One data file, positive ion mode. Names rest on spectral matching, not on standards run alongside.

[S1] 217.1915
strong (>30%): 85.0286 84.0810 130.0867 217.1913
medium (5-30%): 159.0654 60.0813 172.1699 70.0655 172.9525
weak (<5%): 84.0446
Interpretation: Likely formula C11H24N2O2 ([M+H]+, ion C11H25N2O2+). Class: Carboxylic acids and derivatives. Observed at 23 s.
Annotated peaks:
60.0813 C3H10N+
70.0655 C4H8N+
84.0446 C4H6NO+
84.0810 C5H10N+
85.0286 C4H5O2+
130.0867 C6H12NO2+ (C5H13N lost)
172.1699 C10H22NO+ (CH3NO lost)
217.1913 C11H25N2O2+ precursor
Structure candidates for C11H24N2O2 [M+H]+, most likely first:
CCCC(C)NC(CCCCN)C(=O)O 0.19
2-amino-6-(3-methylbutylamino)hexanoic acid, CC(C)CCNCCCCC(N)C(=O)O 0.13
2-amino-6-(pentylamino)hexanoic acid, CCCCCNCCCCC(N)C(=O)O 0.09
6-amino-2-(pentylamino)hexanoic acid, CCCCCNC(CCCCN)C(=O)O 0.04
2-amino-6-[butyl(methyl)amino]hexanoic acid, CCCCN(C)CCCCC(N)C(=O)O 0.03
none of these 0.52

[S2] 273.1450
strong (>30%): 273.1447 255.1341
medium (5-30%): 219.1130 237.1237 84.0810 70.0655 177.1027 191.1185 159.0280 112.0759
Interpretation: The ion is C12H21N2O5+. Observed at 25 s.
Annotated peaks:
70.0655 C4H8N+
84.0810 C5H10N+
112.0759 C6H10NO+
177.1027 C10H13N2O+ (C2H8O4 lost)
191.1185 C11H15N2O+ (CH6O4 lost)
219.1130 C12H15N2O2+ (3 H2O lost)
237.1237 C12H17N2O3+ (2 H2O lost)
255.1341 C12H19N2O4+ (H2O lost)
273.1447 C12H21N2O5+ precursor

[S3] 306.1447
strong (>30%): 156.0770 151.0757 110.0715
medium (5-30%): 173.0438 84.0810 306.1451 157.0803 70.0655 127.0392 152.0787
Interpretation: Likely formula C15H19N3O4 ([M+H]+, ion C15H20N3O4+). Observed at 28 s.
Annotated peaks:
70.0655 C4H8N+
84.0810 C5H10N+
110.0715 C5H8N3+
127.0392 C6H7O3+
151.0757 C9H11O2+
156.0770 C6H10N3O2+
173.0438 C5H7N3O4+•
306.1451 C15H20N3O4+ precursor
Structure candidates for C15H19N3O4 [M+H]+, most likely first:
COc1cc(C(C)NC(Cc2cnc[nH]2)C(=O)O)ccc1O (in silico) 0.16
none of these 0.84

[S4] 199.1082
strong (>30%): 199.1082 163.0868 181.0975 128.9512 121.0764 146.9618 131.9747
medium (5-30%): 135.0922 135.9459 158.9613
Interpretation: The ion is C9H15N2O3+. Observed at 29 s.
Annotated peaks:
121.0764 C7H9N2+ (C2H6O3 lost)
135.0922 C8H11N2+ (CH2O2 + H2O lost)
163.0868 C9H11N2O+ (2 H2O lost)
181.0975 C9H13N2O2+ (H2O lost)
199.1082 C9H15N2O3+ precursor

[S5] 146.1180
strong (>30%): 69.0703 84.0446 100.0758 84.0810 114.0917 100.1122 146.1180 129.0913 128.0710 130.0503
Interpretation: The ion is C7H16NO2+. Observed at 30 s.
Annotated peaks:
69.0703 C5H9+ (C2H7NO2 lost)
84.0446 C4H6NO+ (C3H10O lost)
84.0810 C5H10N+ (C2H6O2 lost)
100.0758 C5H10NO+ (C2H6O lost)
100.1122 C6H14N+ (CH2O2 lost)
114.0917 C6H12NO+ (CH4O lost)
129.0913 C7H13O2+ (NH3 lost)
146.1180 C7H16NO2+ precursor

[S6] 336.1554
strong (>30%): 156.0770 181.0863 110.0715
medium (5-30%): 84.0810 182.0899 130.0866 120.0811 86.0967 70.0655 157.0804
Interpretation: Likely formula C16H21N3O5 ([M+H]+, ion C16H22N3O5+). Observed at 32 s.
Annotated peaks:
70.0655 C4H8N+
84.0810 C5H10N+
86.0967 C5H12N+
110.0715 C5H8N3+
120.0811 C8H10N+
130.0866 C6H12NO2+
156.0770 C6H10N3O2+
181.0863 C10H13O3+
Structure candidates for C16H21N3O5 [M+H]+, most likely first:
COc1cc(C(C)NC(Cc2cnc[nH]2)C(=O)O)cc(OC)c1O (in silico) 0.15
none of these 0.85

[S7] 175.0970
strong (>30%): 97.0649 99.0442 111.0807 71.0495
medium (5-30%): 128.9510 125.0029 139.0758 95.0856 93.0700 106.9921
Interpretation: The ion is C8H15O4+. Observed at 36 s.
Annotated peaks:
71.0495 C4H7O+
93.0700 C7H9+ (CH6O4 lost)
95.0856 C7H11+ (CH4O4 lost)
97.0649 C6H9O+ (C2H6O3 lost)
99.0442 C5H7O2+ (C3H8O2 lost)
111.0807 C7H11O+ (CH2O2 + H2O lost)
139.0758 C8H11O2+ (2 H2O lost)

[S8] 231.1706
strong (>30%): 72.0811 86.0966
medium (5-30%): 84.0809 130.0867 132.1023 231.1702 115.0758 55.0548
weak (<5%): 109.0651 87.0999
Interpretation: Tentative: ValylIsoleucine (C11H22N2O3, [M+H]+), C(N)(C(=O)NC(C(=O)O)C(C)CC)C(C)C, or a close isomer. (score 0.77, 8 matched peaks). Observed at 52 s.
Annotated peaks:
55.0548 C4H7+
72.0811 C4H10N+
84.0809 C5H10N+
86.0966 C5H12N+
132.1023 C6H14NO2+ (C5H9NO lost)
231.1702 C11H23N2O3+ precursor

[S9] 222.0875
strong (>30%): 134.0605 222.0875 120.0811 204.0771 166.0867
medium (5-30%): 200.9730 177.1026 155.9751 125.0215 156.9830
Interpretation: Tentative composition C10H12N3O3+. Observed at 57 s.
Annotated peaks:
120.0811 C8H10N+
125.0215 C4H3N3O2+•
134.0605 C8H8NO+ (C2H4N2O2 lost)
166.0867 C9H12NO2+ (CN2O lost)
204.0771 C10H10N3O2+ (H2O lost)
222.0875 C10H12N3O3+ precursor

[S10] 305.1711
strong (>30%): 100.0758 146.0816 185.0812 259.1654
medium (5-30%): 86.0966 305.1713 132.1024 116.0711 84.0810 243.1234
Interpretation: Likely formula C13H24N2O6 ([M+H]+, ion C13H25N2O6+). Observed at 63 s.
Annotated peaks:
84.0810 C5H10N+
86.0966 C5H12N+
100.0758 C5H10NO+
116.0711 C5H10NO2+
132.1024 C6H14NO2+
146.0816 C6H12NO3+
185.0812 C9H13O4+
243.1234 C12H19O5+ (CH6N2O lost)
259.1654 C12H23N2O4+ (CH2O2 lost)
305.1713 C13H25N2O6+ precursor

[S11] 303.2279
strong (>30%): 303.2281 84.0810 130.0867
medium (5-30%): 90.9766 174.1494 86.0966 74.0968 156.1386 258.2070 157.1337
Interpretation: Likely formula C15H30N2O4 ([M+H]+, ion C15H31N2O4+). Observed at 95 s.
Annotated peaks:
74.0968 C4H12N+
84.0810 C5H10N+
86.0966 C5H12N+
130.0867 C6H12NO2+
156.1386 C9H18NO+
157.1337 C8H17N2O+
174.1494 C9H20NO2+
258.2070 C14H28NO3+ (CH3NO lost)
303.2281 C15H31N2O4+ precursor
Structure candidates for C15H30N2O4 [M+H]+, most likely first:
CCCCCCC(O)CC(=O)NC(CCCCN)C(=O)O (in silico) 0.14
3-hydroxydecanoyl ornithine, CCCCCCCC(O)CC(=O)NC(CCCN)C(=O)O 0.11
none of these 0.75

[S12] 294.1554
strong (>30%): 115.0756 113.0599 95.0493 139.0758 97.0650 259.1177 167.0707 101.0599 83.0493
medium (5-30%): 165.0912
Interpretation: Likely formula C12H20O7 ([M+NH4]+, ion C12H24NO7+). Observed at 128 s.
Annotated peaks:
83.0493 C5H7O+
95.0493 C6H7O+
97.0650 C6H9O+
101.0599 C5H9O2+
113.0599 C6H9O2+
115.0756 C6H11O2+
139.0758 C8H11O2+
165.0912 C10H13O2+
167.0707 C9H11O3+
259.1177 C12H19O6+ (H2O + NH3 lost)

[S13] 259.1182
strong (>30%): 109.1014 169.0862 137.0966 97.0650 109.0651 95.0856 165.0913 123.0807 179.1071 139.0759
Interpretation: Tentative composition C12H19O6+. Observed at 142 s.
Annotated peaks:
95.0856 C7H11+
97.0650 C6H9O+
109.0651 C7H9O+
109.1014 C8H13+
137.0966 C9H13O+
139.0759 C8H11O2+
165.0913 C10H13O2+ (C2H6O4 lost)
169.0862 C9H13O3+ (C3H6O3 lost)
179.1071 C11H15O2+ (CH4O4 lost)

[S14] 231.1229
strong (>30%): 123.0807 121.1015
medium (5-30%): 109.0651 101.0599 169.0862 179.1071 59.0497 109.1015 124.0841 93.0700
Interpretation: Tentative composition C11H19O5+. Observed at 159 s.
Annotated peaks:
59.0497 C3H7O+
93.0700 C7H9+
101.0599 C5H9O2+
109.0651 C7H9O+
109.1015 C8H13+
169.0862 C9H13O3+ (C2H6O2 lost)

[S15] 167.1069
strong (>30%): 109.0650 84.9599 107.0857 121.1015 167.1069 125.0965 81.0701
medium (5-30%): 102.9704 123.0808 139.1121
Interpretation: The ion is C10H15O2+. Observed at 165 s.
Annotated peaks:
81.0701 C6H9+ (C4H6O2 lost)
107.0857 C8H11+ (C2H4O2 lost)
109.0650 C7H9O+ (C3H6O lost)
125.0965 C8H13O+ (C2H2O lost)
139.1121 C9H15O+ (CO lost)
167.1069 C10H15O2+ precursor

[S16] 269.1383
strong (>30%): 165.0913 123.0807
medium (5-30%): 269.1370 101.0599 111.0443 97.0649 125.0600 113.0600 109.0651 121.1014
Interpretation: The ion is C14H21O5+. Observed at 173 s.
Annotated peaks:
97.0649 C6H9O+
101.0599 C5H9O2+
109.0651 C7H9O+
111.0443 C6H7O2+
113.0600 C6H9O2+
125.0600 C7H9O2+
165.0913 C10H13O2+
269.1370 C14H21O5+ precursor

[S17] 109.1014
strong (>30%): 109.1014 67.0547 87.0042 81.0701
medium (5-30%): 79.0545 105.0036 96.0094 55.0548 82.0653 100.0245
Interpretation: The ion is C8H13+. Observed at 179 s.
Annotated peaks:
55.0548 C4H7+ (C4H6 lost)
67.0547 C5H7+ (C3H6 lost)
79.0545 C6H7+ (C2H6 lost)
81.0701 C6H9+ (C2H4 lost)
109.1014 C8H13+ precursor

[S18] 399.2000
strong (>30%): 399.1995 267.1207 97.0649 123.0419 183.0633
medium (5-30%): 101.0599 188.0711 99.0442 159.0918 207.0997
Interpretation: Likely formula C18H32O8 ([M+Na]+, ion C18H32NaO8+). Observed at 181 s.
Annotated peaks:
97.0649 C6H9O+
99.0442 C5H7O2+
101.0599 C5H9O2+
123.0419 C5H8NaO2+
183.0633 C7H12NaO4+
207.0997 C10H16NaO3+
267.1207 C12H20NaO5+
399.1995 C18H32NaO8+ precursor

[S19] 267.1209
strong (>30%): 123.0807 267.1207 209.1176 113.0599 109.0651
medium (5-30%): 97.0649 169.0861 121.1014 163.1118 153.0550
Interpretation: The ion is C12H20NaO5+. This ion alone may not settle the call. Observed at 194 s.
Annotated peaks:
97.0649 C6H9O+
109.0651 C7H9O+
113.0599 C6H9O2+
153.0550 C8H9O3+
163.1118 C11H15O+
169.0861 C9H13O3+ (C3H7NaO2 lost)
209.1176 C12H17O3+ (H3NaO2 lost)
267.1207 C12H20NaO5+ precursor

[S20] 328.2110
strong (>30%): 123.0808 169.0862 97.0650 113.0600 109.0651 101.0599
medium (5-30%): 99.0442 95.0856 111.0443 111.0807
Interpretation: The ion is C17H30NO5+. Observed at 199 s.
Annotated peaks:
95.0856 C7H11+
97.0650 C6H9O+
99.0442 C5H7O2+
101.0599 C5H9O2+
109.0651 C7H9O+
111.0443 C6H7O2+
111.0807 C7H11O+
113.0600 C6H9O2+
169.0862 C9H13O3+

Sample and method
Organism or sample type: Mus musculus
MS platform: Q Exactive
Preparation in this study: Feces (50 mg) homogenized in PBS, extracted with 70% methanol overnight at 4 C, supernatant dried under nitrogen; analysed by LC-MS/MS on a Q Exactive.
Material: feces
Treatment: mono-colonized with Paraprevotella clara
Dataset: Mono-Colonized GF Reporter Mice
